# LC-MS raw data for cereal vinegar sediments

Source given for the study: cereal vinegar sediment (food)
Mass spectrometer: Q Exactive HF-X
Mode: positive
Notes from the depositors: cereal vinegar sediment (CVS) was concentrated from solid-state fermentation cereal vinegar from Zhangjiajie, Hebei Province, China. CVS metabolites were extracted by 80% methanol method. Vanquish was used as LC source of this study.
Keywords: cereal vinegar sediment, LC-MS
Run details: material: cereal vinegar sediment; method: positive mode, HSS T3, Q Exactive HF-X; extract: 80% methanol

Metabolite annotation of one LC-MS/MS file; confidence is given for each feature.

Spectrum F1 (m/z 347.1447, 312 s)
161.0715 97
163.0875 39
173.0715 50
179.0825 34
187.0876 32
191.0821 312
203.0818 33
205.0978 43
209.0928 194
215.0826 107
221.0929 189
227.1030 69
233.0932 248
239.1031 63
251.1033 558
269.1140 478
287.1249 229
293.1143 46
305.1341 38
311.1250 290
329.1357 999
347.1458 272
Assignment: Composition C14H23N2O8+; not identified further. Class: Diazines.
Assigned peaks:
  161.0715 C9H9N2O+
  173.0715 C10H9N2O+
  205.0978 C11H13N2O2+
  209.0928 C10H13N2O3+
  215.0826 C12H11N2O2+
  221.0929 C11H13N2O3+
  227.1030 C10H15N2O4+
  233.0932 C12H13N2O3+
  239.1031 C11H15N2O4+
  251.1033 C12H15N2O4+
  269.1140 C12H17N2O5+
  287.1249 C12H19N2O6+
  293.1143 C14H17N2O5+
  311.1250 C14H19N2O6+
  329.1357 C14H21N2O7+
  347.1458 precursor

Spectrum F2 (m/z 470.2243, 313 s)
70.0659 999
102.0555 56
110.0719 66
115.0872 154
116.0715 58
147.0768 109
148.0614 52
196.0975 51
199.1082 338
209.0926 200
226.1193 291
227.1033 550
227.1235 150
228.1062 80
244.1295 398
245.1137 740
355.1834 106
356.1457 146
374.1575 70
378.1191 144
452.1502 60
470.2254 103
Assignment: Composition C20H32N5O8+; not identified further. Class: Polypeptides.
Assigned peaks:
  70.0659 C4H8N+
  102.0555 C4H8NO2+
  110.0719 C5H8N3+
  115.0872 C5H11N2O+
  116.0715 C5H10NO2+
  147.0768 C5H11N2O3+
  148.0614 C5H10NO4+
  196.0975 C10H14NO3+
  199.1082 C9H15N2O3+
  209.0926 C10H13N2O3+
  226.1193 C10H16N3O3+
  227.1033 C10H15N2O4+
  244.1295 C10H18N3O4+
  245.1137 C10H17N2O5+
  355.1834 C12H27N4O8+
  356.1457 C15H22N3O7+
  374.1575 C15H24N3O8+
  470.2254 precursor

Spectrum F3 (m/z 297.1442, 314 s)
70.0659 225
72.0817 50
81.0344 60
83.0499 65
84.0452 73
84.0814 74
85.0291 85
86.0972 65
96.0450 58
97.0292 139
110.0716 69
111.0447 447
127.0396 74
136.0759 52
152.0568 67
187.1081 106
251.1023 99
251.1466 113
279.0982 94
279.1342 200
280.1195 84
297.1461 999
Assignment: Composition C14H21N2O5+; not identified further.
Assigned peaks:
  70.0659 C4H8N+
  72.0817 C4H10N+
  81.0344 C5H5O+
  83.0499 C5H7O+
  84.0452 C4H6NO+
  84.0814 C5H10N+
  85.0291 C4H5O2+
  86.0972 C5H12N+
  96.0450 C5H6NO+
  97.0292 C5H5O2+
  111.0447 C6H7O2+
  127.0396 C6H7O3+
  136.0759 C8H10NO+
  152.0568 C4H10NO5+
  187.1081 C8H15N2O3+
  279.1342 C14H19N2O4+
  280.1195 C14H18NO5+
  297.1461 precursor

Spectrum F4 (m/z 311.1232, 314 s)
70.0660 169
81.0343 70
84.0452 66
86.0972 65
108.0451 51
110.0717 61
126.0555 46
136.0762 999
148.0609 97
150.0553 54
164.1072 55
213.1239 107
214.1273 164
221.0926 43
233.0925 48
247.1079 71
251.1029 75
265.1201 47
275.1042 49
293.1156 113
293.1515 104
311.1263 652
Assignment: Composition C14H19N2O6+; not identified further. Class: Carboxylic acids and derivatives.
Assigned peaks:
  70.0660 C4H8N+
  81.0343 C5H5O+
  84.0452 C4H6NO+
  86.0972 C5H12N+
  108.0451 C6H6NO+
  126.0555 C6H8NO2+
  136.0762 C8H10NO+
  148.0609 C5H10NO4+
  150.0553 C8H8NO2+
  164.1072 C10H14NO+
  213.1239 C10H17N2O3+
  221.0926 C11H13N2O3+
  233.0925 C12H13N2O3+
  247.1079 C13H15N2O3+
  251.1029 C12H15N2O4+
  265.1201 C13H17N2O4+
  275.1042 C14H15N2O4+
  311.1263 precursor

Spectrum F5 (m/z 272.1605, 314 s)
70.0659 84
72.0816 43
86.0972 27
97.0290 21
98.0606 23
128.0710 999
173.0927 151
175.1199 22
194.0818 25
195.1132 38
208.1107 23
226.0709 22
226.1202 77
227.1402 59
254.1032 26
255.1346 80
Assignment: Composition C12H22N3O4+; not identified further.
Assigned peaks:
  70.0659 C4H8N+
  72.0816 C4H10N+
  128.0710 C6H10NO2+
  173.0927 C7H13N2O3+
  226.1202 C10H16N3O3+
  227.1402 C11H19N2O3+
  255.1346 C12H19N2O4+

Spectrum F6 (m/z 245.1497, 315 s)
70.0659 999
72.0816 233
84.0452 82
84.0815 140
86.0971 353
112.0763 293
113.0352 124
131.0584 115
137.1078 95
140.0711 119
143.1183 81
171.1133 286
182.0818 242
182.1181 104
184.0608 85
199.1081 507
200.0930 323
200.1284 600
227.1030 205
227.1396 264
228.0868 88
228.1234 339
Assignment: Ion formula probably C11H21N2O4+.
Assigned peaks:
  70.0659 C4H8N+
  72.0816 C4H10N+
  84.0452 C4H6NO+
  84.0815 C5H10N+
  86.0971 C5H12N+
  112.0763 C6H10NO+
  113.0352 C4H5N2O2+
  137.1078 C8H13N2+
  140.0711 C7H10NO2+
  143.1183 C7H15N2O+
  171.1133 C8H15N2O2+
  182.0818 C9H12NO3+
  182.1181 C10H16NO2+
  199.1081 C9H15N2O3+
  200.0930 C9H14NO4+
  200.1284 C10H18NO3+
  227.1396 C11H19N2O3+
  228.1234 C11H18NO4+

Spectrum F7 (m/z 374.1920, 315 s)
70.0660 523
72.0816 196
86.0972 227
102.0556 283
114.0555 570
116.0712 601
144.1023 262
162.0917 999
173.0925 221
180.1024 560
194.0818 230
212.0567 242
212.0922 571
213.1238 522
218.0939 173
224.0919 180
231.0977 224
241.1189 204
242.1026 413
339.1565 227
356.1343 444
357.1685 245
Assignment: Ion formula probably C16H28N3O7+. Another ion of the same compound would help confirm this.
Assigned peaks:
  70.0660 C4H8N+
  72.0816 C4H10N+
  86.0972 C5H12N+
  102.0556 C4H8NO2+
  114.0555 C5H8NO2+
  116.0712 C5H10NO2+
  144.1023 C7H14NO2+
  162.0917 C10H12NO+
  173.0925 C7H13N2O3+
  180.1024 C10H14NO2+
  194.0818 C10H12NO3+
  212.0567 C9H10NO5+
  212.0922 C10H14NO4+
  213.1238 C10H17N2O3+
  218.0939 C13H14O3+•
  224.0919 C11H14NO4+
  231.0977 C9H15N2O5+
  241.1189 C11H17N2O4+
  242.1026 C11H16NO5+
  339.1565 C16H23N2O6+

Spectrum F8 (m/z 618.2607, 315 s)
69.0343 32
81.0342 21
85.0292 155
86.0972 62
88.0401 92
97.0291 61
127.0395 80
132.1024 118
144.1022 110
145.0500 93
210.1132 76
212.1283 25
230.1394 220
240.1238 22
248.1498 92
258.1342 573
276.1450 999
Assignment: Composition C24H44NO17+; not identified further.
Assigned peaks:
  85.0292 C4H5O2+
  86.0972 C5H12N+
  88.0401 C3H6NO2+
  97.0291 C5H5O2+
  127.0395 C6H7O3+
  132.1024 C6H14NO2+
  144.1022 C7H14NO2+
  145.0500 C6H9O4+
  210.1132 C11H16NO3+
  230.1394 C11H20NO4+
  248.1498 C11H22NO5+
  258.1342 C12H20NO5+
  276.1450 C12H22NO6+

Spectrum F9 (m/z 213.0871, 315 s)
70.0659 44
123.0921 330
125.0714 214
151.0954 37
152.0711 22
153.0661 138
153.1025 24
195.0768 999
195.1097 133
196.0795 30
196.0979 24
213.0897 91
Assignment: Composition C9H13N2O4+; not identified further.
Assigned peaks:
  70.0659 C4H8N+
  123.0921 C7H11N2+
  125.0714 C6H9N2O+
  153.0661 C7H9N2O2+
  195.0768 C9H11N2O3+
  213.0897 precursor

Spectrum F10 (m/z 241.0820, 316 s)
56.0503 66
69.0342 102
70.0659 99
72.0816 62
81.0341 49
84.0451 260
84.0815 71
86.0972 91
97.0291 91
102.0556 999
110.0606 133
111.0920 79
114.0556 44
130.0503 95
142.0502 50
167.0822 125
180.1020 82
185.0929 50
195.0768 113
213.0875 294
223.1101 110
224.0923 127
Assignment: Composition C10H13N2O5+; not identified further. Class: Carboxylic acids and derivatives.
Assigned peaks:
  56.0503 C3H6N+
  69.0342 C4H5O+
  70.0659 C4H8N+
  72.0816 C4H10N+
  81.0341 C5H5O+
  84.0451 C4H6NO+
  84.0815 C5H10N+
  97.0291 C5H5O2+
  102.0556 C4H8NO2+
  110.0606 C6H8NO+
  111.0920 C6H11N2+
  114.0556 C5H8NO2+
  130.0503 C5H8NO3+
  142.0502 C6H8NO3+
  167.0822 C8H11N2O2+
  185.0929 C8H13N2O3+
  195.0768 C9H11N2O3+
  213.0875 C9H13N2O4+

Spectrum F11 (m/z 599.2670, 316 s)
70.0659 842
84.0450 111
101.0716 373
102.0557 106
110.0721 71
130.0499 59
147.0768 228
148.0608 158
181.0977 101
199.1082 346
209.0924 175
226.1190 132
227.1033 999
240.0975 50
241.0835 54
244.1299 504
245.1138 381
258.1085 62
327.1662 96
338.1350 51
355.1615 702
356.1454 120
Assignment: Likely formula C25H38N6O11 ([M+H]+, ion C25H39N6O11+).
Assigned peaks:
  70.0659 C4H8N+
  84.0450 C4H6NO+
  101.0716 C4H9N2O+
  102.0557 C4H8NO2+
  110.0721 C5H8N3+
  130.0499 C5H8NO3+
  147.0768 C5H11N2O3+
  148.0608 C5H10NO4+
  181.0977 C9H13N2O2+
  199.1082 C9H15N2O3+
  209.0924 C10H13N2O3+
  226.1190 C10H16N3O3+
  227.1033 C10H15N2O4+
  244.1299 C10H18N3O4+
  245.1138 C10H17N2O5+
  327.1662 C13H27O9+
  355.1615 C14H27O10+
  356.1454 C13H20N6O6+•

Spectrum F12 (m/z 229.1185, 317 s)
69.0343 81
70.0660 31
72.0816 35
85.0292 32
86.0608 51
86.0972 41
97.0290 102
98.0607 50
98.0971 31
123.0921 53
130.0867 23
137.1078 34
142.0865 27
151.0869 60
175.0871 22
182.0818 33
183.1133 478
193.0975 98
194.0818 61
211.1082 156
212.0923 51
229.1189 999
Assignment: Composition C10H17N2O4+; not identified further.
Assigned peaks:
  69.0343 C4H5O+
  70.0660 C4H8N+
  72.0816 C4H10N+
  85.0292 C4H5O2+
  86.0608 C4H8NO+
  86.0972 C5H12N+
  97.0290 C5H5O2+
  98.0607 C5H8NO+
  98.0971 C6H12N+
  123.0921 C7H11N2+
  130.0867 C6H12NO2+
  137.1078 C8H13N2+
  142.0865 C7H12NO2+
  151.0869 C8H11N2O+
  175.0871 C10H11N2O+
  182.0818 C9H12NO3+
  183.1133 C9H15N2O2+
  193.0975 C10H13N2O2+
  194.0818 C10H12NO3+
  211.1082 C10H15N2O3+
  212.0923 C10H14NO4+
  229.1189 precursor
